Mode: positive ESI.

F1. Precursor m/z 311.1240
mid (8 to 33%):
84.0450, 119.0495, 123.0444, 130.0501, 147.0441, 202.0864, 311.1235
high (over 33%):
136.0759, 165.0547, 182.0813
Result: [M+H]+ of Glutamyltyrosine (C14H18N2O6); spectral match. NC(CCC(O)=NC(Cc1ccc(O)cc1)C(=O)O)C(=O)O. Elutes at 57 s.
Peaks:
  84.0450 C4H6NO+
  119.0495 C8H7O+ (C6H12N2O5 lost)
  123.0444 C7H7O2+ (C7H12N2O4 lost)
  130.0501 C5H8NO3+ (C9H11NO3 lost)
  136.0759 C8H10NO+ tyrosine immonium
  147.0441 C9H7O2+ (C5H12N2O4 lost)
  165.0547 C9H9O3+ (C5H10N2O3 lost)
  182.0813 C9H12NO3+ (C5H7NO3 lost)
  202.0864 C12H12NO2+ (C2H7NO4 lost)
  311.1235 precursor

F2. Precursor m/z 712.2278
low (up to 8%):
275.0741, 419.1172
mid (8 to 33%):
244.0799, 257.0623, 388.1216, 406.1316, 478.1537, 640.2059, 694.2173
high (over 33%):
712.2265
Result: Ion C26H43NNaO20+, likely [M+Na]+ of C26H43NO20; structure open. Class: Organooxygen compounds. Elutes at 58 s.
Peaks:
  244.0799 C8H15NNaO6+
  275.0741 C9H16NaO8+
  388.1216 C14H23NNaO10+
  406.1316 C14H25NNaO11+
  478.1537 C17H29NNaO13+
  640.2059 C23H39NNaO18+ (C3H4O2 lost)
  694.2173 C26H41NNaO19+ (H2O lost)
  712.2265 precursor

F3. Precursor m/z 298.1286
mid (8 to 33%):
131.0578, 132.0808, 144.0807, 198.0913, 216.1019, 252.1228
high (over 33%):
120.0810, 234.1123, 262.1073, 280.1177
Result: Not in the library, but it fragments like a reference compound (O=CC(NC(Cc1ccccc1)C(=O)O)C(O)C(O)C(O)CO) offset by -30.0106 = -CH2O. (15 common, 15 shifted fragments) Ion C14H20NO6+, neutral C14H19NO6. Treat the relationship as a lead only. Elutes at 58 s.
Peaks:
  120.0810 C8H10N+ (C6H10O6 lost)
  132.0808 C9H10N+ (C5H10O6 lost)
  144.0807 C10H10N+ (C4H10O6 lost)
  198.0913 C13H12NO+ (CH8O5 lost)
  216.1019 C13H14NO2+ (CH6O4 lost)
  234.1123 C13H16NO3+ (CH2O2 + H2O lost)
  252.1228 C13H18NO4+ (CH2O2 lost)
  262.1073 C14H16NO4+ (2 H2O lost)
  280.1177 C14H18NO5+ (H2O lost)

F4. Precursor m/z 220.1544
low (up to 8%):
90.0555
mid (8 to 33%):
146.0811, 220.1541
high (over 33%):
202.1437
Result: The ion is C10H22NO4+. Elutes at 58 s.
Peaks:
  90.0555 C3H8NO2+ (C7H14O2 lost)
  146.0811 C6H12NO3+ (C4H10O lost)
  202.1437 C10H20NO3+ (H2O lost)
  220.1541 precursor

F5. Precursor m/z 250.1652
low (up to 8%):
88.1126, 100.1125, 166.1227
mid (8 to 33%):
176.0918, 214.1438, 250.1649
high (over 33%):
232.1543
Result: Ion C11H24NO5+, likely [M+H]+ of C11H23NO5; structure open. Elutes at 58 s.
Peaks:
  88.1126 C5H14N+ (C6H10O5 lost)
  100.1125 C6H14N+ (C5H10O5 lost)
  166.1227 C10H16NO+ (CH8O4 lost)
  176.0918 C7H14NO4+ (C4H10O lost)
  214.1438 C11H20NO3+ (2 H2O lost)
  232.1543 C11H22NO4+ (H2O lost)
  250.1649 precursor
Structure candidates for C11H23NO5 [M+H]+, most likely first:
  3,4,5,6-tetrahydroxy-2-(pentylamino)hexanal, CCCCCNC(C=O)C(O)C(O)C(O)CO (0.09)
  CC(C)CCNCC1OC(O)(CO)C(O)C1O (0.04)
  CC(C)CCNC(C=O)C(O)C(O)C(O)CO (in silico) (0.03)
  not listed (0.84)

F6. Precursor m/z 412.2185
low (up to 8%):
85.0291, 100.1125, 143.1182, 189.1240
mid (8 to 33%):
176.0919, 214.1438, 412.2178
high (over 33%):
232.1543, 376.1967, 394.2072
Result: Tentative composition C17H34NO10+. Elutes at 59 s.
Peaks:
  85.0291 C4H5O2+
  100.1125 C6H14N+
  176.0919 C7H14NO4+
  214.1438 C11H20NO3+ (C6H14O7 lost)
  232.1543 C11H22NO4+ (C6H12O6 lost)
  376.1967 C17H30NO8+ (2 H2O lost)
  394.2072 C17H32NO9+ (H2O lost)
  412.2178 precursor

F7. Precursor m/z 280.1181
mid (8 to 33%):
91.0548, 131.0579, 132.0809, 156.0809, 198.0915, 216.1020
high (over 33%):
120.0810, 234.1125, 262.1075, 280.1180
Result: The ion is C14H18NO5+. Elutes at 59 s.
Peaks:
  91.0548 C7H7+ (C7H11NO5 lost)
  120.0810 C8H10N+ (C6H8O5 lost)
  132.0809 C9H10N+ (C5H8O5 lost)
  156.0809 C11H10N+ (C3H8O5 lost)
  198.0915 C13H12NO+ (CH6O4 lost)
  216.1020 C13H14NO2+ (CH2O2 + H2O lost)
  234.1125 C13H16NO3+ (CH2O2 lost)
  262.1075 C14H16NO4+ (H2O lost)
  280.1180 precursor

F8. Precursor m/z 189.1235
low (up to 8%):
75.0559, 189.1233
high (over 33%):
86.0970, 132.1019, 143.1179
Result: Ion C8H17N2O3+, likely [M+H]+ of C8H16N2O3; structure open. Class: Carboxylic acids and derivatives. Elutes at 61 s.
Peaks:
  75.0559 C2H7N2O+ (C6H10O2 lost)
  86.0970 C5H12N+ (C3H5NO3 lost)
  132.1019 C6H14NO2+ (C2H3NO lost)
  143.1179 C7H15N2O+ (CH2O2 lost)
  189.1233 precursor
Structure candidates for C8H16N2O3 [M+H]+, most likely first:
  Gly-Ile, CCC(C)C(NC(=O)CN)C(=O)O (0.16)
  Gly-Leu, CC(C)CC(NC(=O)CN)C(=O)O (0.12)
  not listed (0.72)

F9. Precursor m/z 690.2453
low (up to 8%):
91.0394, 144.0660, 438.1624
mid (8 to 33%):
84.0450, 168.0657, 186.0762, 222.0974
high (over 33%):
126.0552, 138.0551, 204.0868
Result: Tentative composition C26H44NO20+. Elutes at 61 s.
Peaks:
  84.0450 C4H6NO+
  91.0394 C3H7O3+
  126.0552 C6H8NO2+
  138.0551 C7H8NO2+
  144.0660 C6H10NO3+
  168.0657 C8H10NO3+
  186.0762 C8H12NO4+
  204.0868 C8H14NO5+
  222.0974 C8H16NO6+
  438.1624 C17H28NO12+

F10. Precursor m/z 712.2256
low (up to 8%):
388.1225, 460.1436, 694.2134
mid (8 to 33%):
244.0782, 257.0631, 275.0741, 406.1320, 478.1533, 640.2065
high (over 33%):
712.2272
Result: Ion C26H43NNaO20+, likely [M+Na]+ of C26H43NO20; structure open. Elutes at 62 s.
Peaks:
  257.0631 C9H14NaO7+
  275.0741 C9H16NaO8+
  388.1225 C14H23NNaO10+
  406.1320 C14H25NNaO11+
  460.1436 C17H27NNaO12+
  478.1533 C17H29NNaO13+
  712.2272 precursor

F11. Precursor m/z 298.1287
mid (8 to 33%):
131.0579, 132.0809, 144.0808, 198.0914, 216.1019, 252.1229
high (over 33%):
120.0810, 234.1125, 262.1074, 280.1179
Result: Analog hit: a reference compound | O=CC(NC(Cc1ccccc1)C(=O)O)C(O)C(O)C(O)CO | [M+H]+ | delta -30.0106 | -CH2O. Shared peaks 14, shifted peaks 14. Ion C14H20NO6+, neutral C14H19NO6. The formula is firmer than the structure. Elutes at 63 s.
Peaks:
  120.0810 C8H10N+ (C6H10O6 lost)
  132.0809 C9H10N+ (C5H10O6 lost)
  144.0808 C10H10N+ (C4H10O6 lost)
  198.0914 C13H12NO+ (CH8O5 lost)
  216.1019 C13H14NO2+ (CH6O4 lost)
  234.1125 C13H16NO3+ (CH2O2 + H2O lost)
  252.1229 C13H18NO4+ (CH2O2 lost)
  262.1074 C14H16NO4+ (2 H2O lost)
  280.1179 C14H18NO5+ (H2O lost)

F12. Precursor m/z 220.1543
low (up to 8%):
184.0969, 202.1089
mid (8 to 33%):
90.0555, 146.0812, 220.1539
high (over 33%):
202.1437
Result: Ion C10H22NO4+, likely [M+H]+ of C10H21NO4; structure open. Elutes at 64 s.
Peaks:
  90.0555 C3H8NO2+ (C7H14O2 lost)
  146.0812 C6H12NO3+ (C4H10O lost)
  202.1437 C10H20NO3+ (H2O lost)
  220.1539 precursor

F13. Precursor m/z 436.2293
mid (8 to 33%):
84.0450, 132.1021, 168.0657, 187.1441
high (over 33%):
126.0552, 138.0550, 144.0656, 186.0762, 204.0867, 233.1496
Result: Ion C18H34N3O9+, likely [M+H]+ of C18H33N3O9; structure open. Elutes at 64 s.
Peaks:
  84.0450 C4H6NO+
  126.0552 C6H8NO2+
  132.1021 C6H14NO2+
  138.0550 C7H8NO2+
  144.0656 C6H10NO3+
  168.0657 C8H10NO3+
  186.0762 C8H12NO4+
  187.1441 C9H19N2O2+
  204.0867 C8H14NO5+
  233.1496 C10H21N2O4+
Structure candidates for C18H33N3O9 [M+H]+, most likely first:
  CC(=O)NC1C(OC(C)C(N)C(=O)NC(CC(C)C)C(=O)O)OC(CO)C(O)C1O (in silico) (0.10)
  CCC(C)C(NC(=O)C(N)C(C)OC1OC(CO)C(O)C(O)C1NC(C)=O)C(=O)O (in silico) (0.06)
  not listed (0.84)

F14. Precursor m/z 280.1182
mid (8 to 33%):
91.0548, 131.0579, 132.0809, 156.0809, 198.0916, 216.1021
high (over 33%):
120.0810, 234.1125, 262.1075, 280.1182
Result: The ion is C14H18NO5+. Elutes at 65 s.
Peaks:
  91.0548 C7H7+ (C7H11NO5 lost)
  120.0810 C8H10N+ (C6H8O5 lost)
  132.0809 C9H10N+ (C5H8O5 lost)
  156.0809 C11H10N+ (C3H8O5 lost)
  198.0916 C13H12NO+ (CH6O4 lost)
  216.1021 C13H14NO2+ (CH2O2 + H2O lost)
  234.1125 C13H16NO3+ (CH2O2 lost)
  262.1075 C14H16NO4+ (H2O lost)
  280.1182 precursor

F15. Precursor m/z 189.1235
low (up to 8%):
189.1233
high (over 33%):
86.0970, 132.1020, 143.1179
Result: Ion C8H17N2O3+, likely [M+H]+ of C8H16N2O3; structure open. Elutes at 66 s.
Peaks:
  86.0970 C5H12N+ (C3H5NO3 lost)
  132.1020 C6H14NO2+ (C2H3NO lost)
  143.1179 C7H15N2O+ (CH2O2 lost)
  189.1233 precursor
Structure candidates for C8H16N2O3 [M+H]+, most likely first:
  Gly-Ile, CCC(C)C(NC(=O)CN)C(=O)O (0.16)
  Gly-Leu, CC(C)CC(NC(=O)CN)C(=O)O (0.12)
  not listed (0.72)

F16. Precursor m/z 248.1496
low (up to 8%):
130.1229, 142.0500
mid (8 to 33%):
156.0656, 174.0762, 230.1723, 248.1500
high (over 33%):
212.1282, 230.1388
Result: Ion C11H22NO5+, likely [M+H]+ of C11H21NO5; structure open. Elutes at 67 s.
Peaks:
  130.1229 C7H16NO+ (C4H6O4 lost)
  174.0762 C7H12NO4+ (C4H10O lost)
  212.1282 C11H18NO3+ (2 H2O lost)
  230.1388 C11H20NO4+ (H2O lost)
  248.1500 precursor

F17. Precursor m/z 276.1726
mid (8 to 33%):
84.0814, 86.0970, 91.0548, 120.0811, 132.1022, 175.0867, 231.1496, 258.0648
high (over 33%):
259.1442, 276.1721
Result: The ion is C15H22N3O2+. Elutes at 69 s.
Peaks:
  84.0814 C5H10N+ (C10H12N2O2 lost)
  86.0970 C5H12N+ (C10H10N2O2 lost)
  91.0548 C7H7+ (C8H15N3O2 lost)
  120.0811 C8H10N+ (C7H12N2O2 lost)
  132.1022 C6H14NO2+ (C9H8N2 lost)
  175.0867 C10H11N2O+ (C5H11NO lost)
  231.1496 C14H19N2O+ (CH3NO lost)
  259.1442 C15H19N2O2+ (NH3 lost)
  276.1721 precursor
Structure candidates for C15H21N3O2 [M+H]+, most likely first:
  3-(4-aminobutyl)-6-benzylpiperazine-2,5-dione, NCCCCC1NC(=O)C(Cc2ccccc2)NC1=O (0.41)
  not listed (0.59)

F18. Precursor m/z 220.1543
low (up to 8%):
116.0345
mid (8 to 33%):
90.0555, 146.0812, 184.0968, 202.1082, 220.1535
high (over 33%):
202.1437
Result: Ion C10H22NO4+, likely [M+H]+ of C10H21NO4; structure open. Elutes at 69 s.
Peaks:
  90.0555 C3H8NO2+ (C7H14O2 lost)
  116.0345 C4H6NO3+ (C6H16O lost)
  146.0812 C6H12NO3+ (C4H10O lost)
  202.1437 C10H20NO3+ (H2O lost)
  220.1535 precursor

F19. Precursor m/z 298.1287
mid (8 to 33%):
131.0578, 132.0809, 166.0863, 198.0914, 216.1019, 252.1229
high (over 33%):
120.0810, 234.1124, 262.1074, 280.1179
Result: Level 3: related to the [M+H]+ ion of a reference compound, O=CC(NC(Cc1ccccc1)C(=O)O)C(O)C(O)C(O)CO, with -CH2O (-30.0106 Da). 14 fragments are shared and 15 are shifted. So [M+H]+ of C14H19NO6. The formula is firmer than the structure. Elutes at 70 s.
Peaks:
  120.0810 C8H10N+ (C6H10O6 lost)
  132.0809 C9H10N+ (C5H10O6 lost)
  166.0863 C9H12NO2+ (C5H8O4 lost)
  198.0914 C13H12NO+ (CH8O5 lost)
  216.1019 C13H14NO2+ (CH6O4 lost)
  234.1124 C13H16NO3+ (CH2O2 + H2O lost)
  252.1229 C13H18NO4+ (CH2O2 lost)
  262.1074 C14H16NO4+ (2 H2O lost)
  280.1179 C14H18NO5+ (H2O lost)

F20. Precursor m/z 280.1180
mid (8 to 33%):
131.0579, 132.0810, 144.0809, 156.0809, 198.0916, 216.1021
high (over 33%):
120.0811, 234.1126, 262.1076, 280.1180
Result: The ion is C14H18NO5+. Class: Carboxylic acids and derivatives. Elutes at 70 s.
Peaks:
  120.0811 C8H10N+ (C6H8O5 lost)
  132.0810 C9H10N+ (C5H8O5 lost)
  144.0809 C10H10N+ (C4H8O5 lost)
  156.0809 C11H10N+ (C3H8O5 lost)
  198.0916 C13H12NO+ (CH6O4 lost)
  216.1021 C13H14NO2+ (CH2O2 + H2O lost)
  234.1126 C13H16NO3+ (CH2O2 lost)
  262.1076 C14H16NO4+ (H2O lost)
  280.1180 precursor

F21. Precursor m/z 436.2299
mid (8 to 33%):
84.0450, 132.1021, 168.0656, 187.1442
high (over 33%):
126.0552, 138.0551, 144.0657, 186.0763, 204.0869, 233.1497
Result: Ion C18H34N3O9+, likely [M+H]+ of C18H33N3O9; structure open. Elutes at 70 s.
Peaks:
  84.0450 C4H6NO+
  126.0552 C6H8NO2+
  132.1021 C6H14NO2+
  138.0551 C7H8NO2+
  144.0657 C6H10NO3+
  168.0656 C8H10NO3+
  186.0763 C8H12NO4+
  187.1442 C9H19N2O2+
  204.0869 C8H14NO5+
  233.1497 C10H21N2O4+
Structure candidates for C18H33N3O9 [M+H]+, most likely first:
  CC(=O)NC1C(OC(C)C(N)C(=O)NC(CC(C)C)C(=O)O)OC(CO)C(O)C1O (in silico) (0.10)
  CCC(C)C(NC(=O)C(N)C(C)OC1OC(CO)C(O)C(O)C1NC(C)=O)C(=O)O (in silico) (0.06)
  not listed (0.84)

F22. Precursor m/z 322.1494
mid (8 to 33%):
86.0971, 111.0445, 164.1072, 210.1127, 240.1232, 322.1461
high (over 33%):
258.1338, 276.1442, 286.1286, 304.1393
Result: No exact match. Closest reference: a known compound, CC(C)(C)C(N)C(=O)OCC(=O)C(O)C(O)C(O)CO ([M+H]+ 294.1547), shifted by +27.9949 (+CO). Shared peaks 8, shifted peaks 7. That gives C13H23NO8 ([M+H]+). The formula is firmer than the structure. Elutes at 71 s.
Peaks:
  86.0971 C5H12N+
  164.1072 C10H14NO+ (C3H10O7 lost)
  210.1127 C11H16NO3+ (C2H8O5 lost)
  240.1232 C12H18NO4+ (CH6O4 lost)
  258.1338 C12H20NO5+ (CH2O2 + H2O lost)
  276.1442 C12H22NO6+ (CH2O2 lost)
  286.1286 C13H20NO6+ (2 H2O lost)
  304.1393 C13H22NO7+ (H2O lost)

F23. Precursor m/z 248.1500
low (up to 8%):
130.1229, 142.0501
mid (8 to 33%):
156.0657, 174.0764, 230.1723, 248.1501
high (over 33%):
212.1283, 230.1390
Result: Ion C11H22NO5+, likely [M+H]+ of C11H21NO5; structure open. Elutes at 74 s.
Peaks:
  130.1229 C7H16NO+ (C4H6O4 lost)
  174.0764 C7H12NO4+ (C4H10O lost)
  212.1283 C11H18NO3+ (2 H2O lost)
  230.1390 C11H20NO4+ (H2O lost)
  248.1501 precursor

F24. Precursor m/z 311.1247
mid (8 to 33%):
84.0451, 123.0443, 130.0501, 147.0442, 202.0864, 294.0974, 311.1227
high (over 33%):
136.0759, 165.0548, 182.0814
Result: Neutral formula C14H18N2O6 ([M+H]+); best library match Glutamyltyrosine, SMILES NC(CCC(O)=NC(Cc1ccc(O)cc1)C(=O)O)C(=O)O. Elutes at 74 s.
Peaks:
  84.0451 C4H6NO+
  123.0443 C7H7O2+ (C7H12N2O4 lost)
  130.0501 C5H8NO3+ (C9H11NO3 lost)
  136.0759 C8H10NO+ tyrosine immonium
  147.0442 C9H7O2+ (C5H12N2O4 lost)
  165.0548 C9H9O3+ (C5H10N2O3 lost)
  182.0814 C9H12NO3+ (C5H7NO3 lost)
  202.0864 C12H12NO2+ (C2H7NO4 lost)
  294.0974 C14H16NO6+ (NH3 lost)
  311.1227 precursor

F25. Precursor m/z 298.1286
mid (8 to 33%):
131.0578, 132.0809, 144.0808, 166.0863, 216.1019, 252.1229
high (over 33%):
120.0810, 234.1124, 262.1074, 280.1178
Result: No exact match. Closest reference: a known compound, O=CC(NC(Cc1ccccc1)C(=O)O)C(O)C(O)C(O)CO ([M+H]+ 328.1391), shifted by -30.0106 (-CH2O). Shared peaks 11, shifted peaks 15. So [M+H]+ of C14H19NO6. Treat the relationship as a lead only. Elutes at 75 s.
Peaks:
  120.0810 C8H10N+ (C6H10O6 lost)
  132.0809 C9H10N+ (C5H10O6 lost)
  144.0808 C10H10N+ (C4H10O6 lost)
  166.0863 C9H12NO2+ (C5H8O4 lost)
  216.1019 C13H14NO2+ (CH6O4 lost)
  234.1124 C13H16NO3+ (CH2O2 + H2O lost)
  252.1229 C13H18NO4+ (CH2O2 lost)
  262.1074 C14H16NO4+ (2 H2O lost)
  280.1178 C14H18NO5+ (H2O lost)

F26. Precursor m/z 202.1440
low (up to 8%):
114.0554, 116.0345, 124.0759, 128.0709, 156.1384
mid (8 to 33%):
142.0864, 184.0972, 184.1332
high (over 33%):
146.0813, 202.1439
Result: The ion is C10H20NO3+. Elutes at 75 s.
Peaks:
  114.0554 C5H8NO2+ (C5H12O lost)
  116.0345 C4H6NO3+ (C6H14 lost)
  124.0759 C7H10NO+ (C3H10O2 lost)
  128.0709 C6H10NO2+ (C4H10O lost)
  142.0864 C7H12NO2+ (C3H8O lost)
  146.0813 C6H12NO3+ (C4H8 lost)
  156.1384 C9H18NO+ (CH2O2 lost)
  184.1332 C10H18NO2+ (H2O lost)
  202.1439 precursor

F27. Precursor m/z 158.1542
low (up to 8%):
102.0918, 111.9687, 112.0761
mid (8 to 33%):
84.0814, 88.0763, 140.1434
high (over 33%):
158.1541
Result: Ion C9H20NO+, likely [M+H]+ of C9H19NO; structure open. Elutes at 76 s.
Peaks:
  84.0814 C5H10N+ (C4H10O lost)
  88.0763 C4H10NO+ (C5H10 lost)
  102.0918 C5H12NO+ (C4H8 lost)
  140.1434 C9H18N+ (H2O lost)
  158.1541 precursor
Structure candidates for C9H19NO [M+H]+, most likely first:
  N-pentylbutanamide, CCCCCNC(=O)CCC (0.10)
  not listed (0.90)

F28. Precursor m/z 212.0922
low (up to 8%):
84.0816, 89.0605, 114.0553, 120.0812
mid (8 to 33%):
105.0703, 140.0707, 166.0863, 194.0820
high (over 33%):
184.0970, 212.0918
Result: Ion C10H14NO4+, likely [M+H]+ of C10H13NO4; structure open. Elutes at 77 s.
Peaks:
  84.0816 C5H10N+ (C5H4O4 lost)
  89.0605 C4H9O2+ (C6H5NO2 lost)
  105.0703 C8H9+ (C2H5NO4 lost)
  114.0553 C5H8NO2+ (C5H6O2 lost)
  120.0812 C8H10N+ (C2H4O4 lost)
  140.0707 C7H10NO2+ (C3H4O2 lost)
  166.0863 C9H12NO2+ (CH2O2 lost)
  184.0970 C9H14NO3+ (CO lost)
  194.0820 C10H12NO3+ (H2O lost)
  212.0918 precursor

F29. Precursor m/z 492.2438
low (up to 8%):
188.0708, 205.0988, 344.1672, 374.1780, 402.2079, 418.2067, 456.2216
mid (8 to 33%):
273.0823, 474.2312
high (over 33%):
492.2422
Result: Not annotated. Elutes at 77 s.

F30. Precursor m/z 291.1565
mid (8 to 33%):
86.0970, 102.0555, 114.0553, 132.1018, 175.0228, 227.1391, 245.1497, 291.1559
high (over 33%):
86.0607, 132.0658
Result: Ion C12H23N2O6+, likely [M+H]+ of C12H22N2O6; structure open. Elutes at 78 s.
Peaks:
  86.0607 C4H8NO+
  86.0970 C5H12N+
  102.0555 C4H8NO2+ (C8H15NO4 lost)
  114.0553 C5H8NO2+ (C7H15NO4 lost)
  132.0658 C5H10NO3+ (C7H13NO3 lost)
  132.1018 C6H14NO2+ (C6H9NO4 lost)
  227.1391 C11H19N2O3+ (CH2O2 + H2O lost)
  245.1497 C11H21N2O4+ (CH2O2 lost)
  291.1559 precursor
Structure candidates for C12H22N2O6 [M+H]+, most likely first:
  CCC(C)C(NC(=O)CNC(C(=O)O)C(C)O)C(=O)O (in silico) (0.07)
  CC(C)CC(NC(=O)CNC(C(=O)O)C(C)O)C(=O)O (in silico) (0.06)
  not listed (0.87)

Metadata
Species: Mus musculus
MS platform: Q Exactive
Preparation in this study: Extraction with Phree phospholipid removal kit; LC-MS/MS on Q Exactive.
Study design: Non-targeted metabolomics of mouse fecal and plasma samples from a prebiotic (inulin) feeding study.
Treatment: inulin prebiotic
Material: feces
Extract: Phree phospholipid removal kit
Project: Plasma and Fecal Samples
